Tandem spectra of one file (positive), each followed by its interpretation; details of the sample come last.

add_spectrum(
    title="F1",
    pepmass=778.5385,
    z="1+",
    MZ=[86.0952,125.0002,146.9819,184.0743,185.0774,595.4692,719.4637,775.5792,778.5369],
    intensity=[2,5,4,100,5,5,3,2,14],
    assignment=["","C2H6O4P+","","C5H15NO4P+","","","","","C44H77NO8P+ (precursor)"]
)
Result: [M+H]+ of PC 36:6, C44H76NO8P. RT = 688 s

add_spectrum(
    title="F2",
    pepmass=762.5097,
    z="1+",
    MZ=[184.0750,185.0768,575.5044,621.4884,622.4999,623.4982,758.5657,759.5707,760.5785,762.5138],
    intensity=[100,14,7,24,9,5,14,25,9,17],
    assignment=["","","C37H67O4+","C41H65O4+","C37H69NO4P+","","","","","C43H73NO8P+ (precursor)"]
)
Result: The ion is C43H73NO8P+. RT = 740 s

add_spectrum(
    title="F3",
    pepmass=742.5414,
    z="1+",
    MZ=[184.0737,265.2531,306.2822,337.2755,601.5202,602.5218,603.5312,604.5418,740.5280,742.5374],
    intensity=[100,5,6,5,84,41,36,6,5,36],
    assignment=["C5H15NO4P+","C18H33O+","","C21H37O3+","C39H69O4+","","","","","C41H77NO8P+ (precursor)"]
)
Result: The ion is C41H77NO8P+. RT = 692 s

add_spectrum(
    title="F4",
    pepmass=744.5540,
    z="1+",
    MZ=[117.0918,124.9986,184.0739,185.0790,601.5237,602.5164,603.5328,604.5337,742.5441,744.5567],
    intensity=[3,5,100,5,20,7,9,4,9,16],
    assignment=["","","C5H15NO4P+","","C39H69O4+","C38H68NO4+","C39H71O4+","","","C41H79NO8P+ (precursor)"]
)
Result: The ion is C41H79NO8P+. Likely class: Glycerophospholipids. RT = 705 s

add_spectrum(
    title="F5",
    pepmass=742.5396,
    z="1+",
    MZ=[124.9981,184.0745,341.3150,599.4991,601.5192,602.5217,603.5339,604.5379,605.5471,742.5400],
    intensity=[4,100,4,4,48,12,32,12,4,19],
    assignment=["","C5H15NO4P+","","","C39H69O4+","","C39H71O4+","","","C41H77NO8P+ (precursor)"]
)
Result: The ion is C41H77NO8P+. Likely class: Glycerophospholipids. RT = 689 s

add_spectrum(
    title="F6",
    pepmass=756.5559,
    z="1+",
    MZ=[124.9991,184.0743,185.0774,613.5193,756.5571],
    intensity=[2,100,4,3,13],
    assignment=["","C5H15NO4P+","","","C42H79NO8P+ (precursor)"]
)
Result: [M+H]+ of PC 34:3, C42H78NO8P (rule-based lipid annotation). RT = 721 s

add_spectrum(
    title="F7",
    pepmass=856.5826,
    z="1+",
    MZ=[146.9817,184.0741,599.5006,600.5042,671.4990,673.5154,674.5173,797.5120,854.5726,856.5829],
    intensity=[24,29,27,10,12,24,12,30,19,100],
    assignment=["C2H5NaO4P+","","","","","","","C45H75NaO8P+ (loss of C3H9N)","","C48H84NNaO8P+ (precursor)"]
)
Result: The ion is C48H84NNaO8P+. RT = 725 s

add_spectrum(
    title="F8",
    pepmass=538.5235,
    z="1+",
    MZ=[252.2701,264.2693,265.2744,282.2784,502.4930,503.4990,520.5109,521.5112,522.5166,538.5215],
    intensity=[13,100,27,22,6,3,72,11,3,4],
    assignment=["C17H34N+","C18H34N+","","C18H36NO+","","","C34H66NO2+ (loss of H2O)","","","C34H68NO3+ (precursor)"]
)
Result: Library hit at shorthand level: Cer 18:1;O2/16:0 | C34H67NO3 | [M+H]+. RT = 757 s

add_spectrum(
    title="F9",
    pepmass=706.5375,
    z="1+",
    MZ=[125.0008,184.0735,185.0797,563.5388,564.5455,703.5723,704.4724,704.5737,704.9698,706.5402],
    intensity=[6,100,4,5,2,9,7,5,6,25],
    assignment=["C2H6O4P+","C5H15NO4P+","","C37H71O3+","","","","","","C38H77NO8P+ (precursor)"]
)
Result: Lipid: PC 30:0 (C38H76NO8P, [M+H]+). RT = 765 s

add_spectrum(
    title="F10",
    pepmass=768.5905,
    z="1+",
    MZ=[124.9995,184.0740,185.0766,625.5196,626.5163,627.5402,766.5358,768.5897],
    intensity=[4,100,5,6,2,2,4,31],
    assignment=["C2H6O4P+","C5H15NO4P+","","","","","","C44H83NO7P+ (precursor)"]
)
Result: ether phosphatidylcholine; PC O-36:4; C44H82NO7P; [M+H]+. Sum composition; the individual chains are not resolved. RT = 711 s

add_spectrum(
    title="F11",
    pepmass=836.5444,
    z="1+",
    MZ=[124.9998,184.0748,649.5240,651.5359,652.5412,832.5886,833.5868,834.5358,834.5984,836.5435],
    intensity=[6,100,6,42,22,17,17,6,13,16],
    assignment=["C2H6O4P+","","","","","","","","","C46H79NO10P+ (precursor)"]
)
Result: Likely formula C46H78NO10P ([M+H]+, ion C46H79NO10P+). Likely class: Glycerophospholipids. RT = 704 s

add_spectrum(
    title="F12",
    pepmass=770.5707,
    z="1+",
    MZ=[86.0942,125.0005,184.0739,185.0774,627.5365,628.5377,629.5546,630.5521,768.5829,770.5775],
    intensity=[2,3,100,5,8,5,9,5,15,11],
    assignment=["","","C5H15NO4P+","","C41H71O4+","","C41H73O4+","","","C43H81NO8P+ (precursor)"]
)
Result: The ion is C43H81NO8P+. RT = 727 s

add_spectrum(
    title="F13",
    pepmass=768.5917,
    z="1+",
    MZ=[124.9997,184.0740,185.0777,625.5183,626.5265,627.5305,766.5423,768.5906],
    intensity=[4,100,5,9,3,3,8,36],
    assignment=["","C5H15NO4P+","","","","","","C44H83NO7P+ (precursor)"]
)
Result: Lipid: PC O-36:4 (C44H82NO7P, [M+H]+). Sum composition; the individual chains are not resolved. RT = 708 s

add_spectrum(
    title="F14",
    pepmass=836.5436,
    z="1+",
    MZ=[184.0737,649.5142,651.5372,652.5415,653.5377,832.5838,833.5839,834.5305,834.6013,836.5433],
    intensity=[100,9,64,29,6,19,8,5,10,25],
    assignment=["C5H15NO4P+","","","","C39H73O7+","","","","","C46H79NO10P+ (precursor)"]
)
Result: Likely formula C46H78NO10P ([M+H]+, ion C46H79NO10P+). Likely class: Glycerophospholipids. RT = 696 s

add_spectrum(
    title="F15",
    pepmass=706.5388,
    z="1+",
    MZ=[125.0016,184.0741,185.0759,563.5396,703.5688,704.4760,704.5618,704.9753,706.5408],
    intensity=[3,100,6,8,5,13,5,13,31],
    assignment=["","C5H15NO4P+","","C37H71O3+","","","","","C38H77NO8P+ (precursor)"]
)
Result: Fragments are those of a phosphatidylcholine. Mass fits PC 30:0, C38H76NO8P, as [M+H]+. RT = 764 s

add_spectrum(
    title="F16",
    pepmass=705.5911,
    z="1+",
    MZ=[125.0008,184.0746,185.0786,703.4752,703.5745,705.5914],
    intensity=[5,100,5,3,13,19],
    assignment=["C2H6O4P+","C5H15NO4P+","","","","C39H82N2O6P+ (precursor)"]
)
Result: sphingomyelin; SM 34:0;O2; C39H81N2O6P; [M+H]+. RT = 693 s

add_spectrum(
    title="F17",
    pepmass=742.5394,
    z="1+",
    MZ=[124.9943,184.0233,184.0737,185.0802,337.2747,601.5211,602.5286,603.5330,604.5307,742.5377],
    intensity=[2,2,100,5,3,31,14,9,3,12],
    assignment=["","","C5H15NO4P+","C9H13O4+","","C39H69O4+","C35H73NO4P+","C39H71O4+","","C41H77NO8P+ (precursor)"]
)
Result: The ion is C41H77NO8P+. RT = 703 s

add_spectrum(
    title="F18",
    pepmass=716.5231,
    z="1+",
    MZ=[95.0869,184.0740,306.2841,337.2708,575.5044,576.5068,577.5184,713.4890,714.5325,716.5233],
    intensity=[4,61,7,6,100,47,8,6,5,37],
    assignment=["C7H11+","C5H15NO4P+","","","C37H67O4+","","C37H69O4+","","","C39H75NO8P+ (precursor)"]
)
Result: The ion is C39H75NO8P+. Likely class: Glycerophospholipids. RT = 690 s

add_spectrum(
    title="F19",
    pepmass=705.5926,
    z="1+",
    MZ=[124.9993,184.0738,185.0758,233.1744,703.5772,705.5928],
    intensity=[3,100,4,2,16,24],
    assignment=["","C5H15NO4P+","","","","C39H82N2O6P+ (precursor)"]
)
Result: [M+H]+ of SM 34:0;O2, C39H81N2O6P (rule-based lipid annotation). RT = 694 s

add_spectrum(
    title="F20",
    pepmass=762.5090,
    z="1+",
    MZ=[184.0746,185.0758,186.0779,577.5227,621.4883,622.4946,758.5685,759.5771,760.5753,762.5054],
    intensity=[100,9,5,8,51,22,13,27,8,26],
    assignment=["C5H15NO4P+","","","","C41H65O4+","","","","","C43H73NO8P+ (precursor)"]
)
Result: The ion is C43H73NO8P+. RT = 737 s

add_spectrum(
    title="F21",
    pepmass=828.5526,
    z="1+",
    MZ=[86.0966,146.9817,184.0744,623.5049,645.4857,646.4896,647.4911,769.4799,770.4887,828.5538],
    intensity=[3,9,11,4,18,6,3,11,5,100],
    assignment=["C5H12N+","C2H5NaO4P+","","","","","","C43H71NaO8P+ (loss of C3H9N)","C43H72NaO8P+•","C46H80NNaO8P+ (precursor)"]
)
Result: The ion is C46H80NNaO8P+. RT = 696 s

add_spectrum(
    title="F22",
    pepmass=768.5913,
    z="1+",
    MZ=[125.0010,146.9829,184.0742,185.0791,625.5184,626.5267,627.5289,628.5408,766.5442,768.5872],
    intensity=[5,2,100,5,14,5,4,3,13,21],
    assignment=["C2H6O4P+","","C5H15NO4P+","","","C37H73NO4P+","","","","C44H83NO7P+ (precursor)"]
)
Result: [M+H]+ of PC O-36:4, C44H82NO7P. RT = 695 s

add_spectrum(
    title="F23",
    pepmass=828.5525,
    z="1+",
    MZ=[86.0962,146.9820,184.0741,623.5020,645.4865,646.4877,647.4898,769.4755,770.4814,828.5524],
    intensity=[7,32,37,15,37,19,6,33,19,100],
    assignment=["C5H12N+","C2H5NaO4P+","","","","","","C43H71NaO8P+ (loss of C3H9N)","C43H72NaO8P+•","C46H80NNaO8P+ (precursor)"]
)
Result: The ion is C46H80NNaO8P+. Likely class: Glycerophospholipids. RT = 695 s

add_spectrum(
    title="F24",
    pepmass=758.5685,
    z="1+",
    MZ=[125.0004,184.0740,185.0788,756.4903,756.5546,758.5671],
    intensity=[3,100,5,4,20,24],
    assignment=["","C5H15NO4P+","","","","C42H81NO8P+ (precursor)"]
)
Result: [M+H]+ of PC 34:2, C42H80NO8P (rule-based lipid annotation). RT = 727 s

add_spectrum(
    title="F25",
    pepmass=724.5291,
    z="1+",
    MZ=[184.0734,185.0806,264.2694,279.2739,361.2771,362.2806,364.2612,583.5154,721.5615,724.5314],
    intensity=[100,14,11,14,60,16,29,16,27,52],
    assignment=["C5H15NO4P+","C9H13O4+","C18H34N+","","","","C18H39NO4P+","","","C41H75NO7P+ (precursor)"]
)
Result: The ion is C41H75NO7P+. RT = 693 s

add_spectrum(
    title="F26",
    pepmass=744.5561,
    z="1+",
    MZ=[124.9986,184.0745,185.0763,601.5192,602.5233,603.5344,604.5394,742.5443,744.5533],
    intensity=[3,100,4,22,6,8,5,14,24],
    assignment=["","C5H15NO4P+","","C39H69O4+","","C39H71O4+","","","C41H79NO8P+ (precursor)"]
)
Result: The ion is C41H79NO8P+. RT = 704 s

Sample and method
Species: Mus musculus
Acquired on: Bruker impact HD (Q-TOF)
Preparation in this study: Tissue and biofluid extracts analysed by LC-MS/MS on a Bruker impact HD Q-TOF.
Material: fetal liver
Time: embryonic day 17.5
Treatment: saline (vehicle control)
Project: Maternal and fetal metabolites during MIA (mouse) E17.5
Tags: Microbiome, pregnancy, fetomaternal
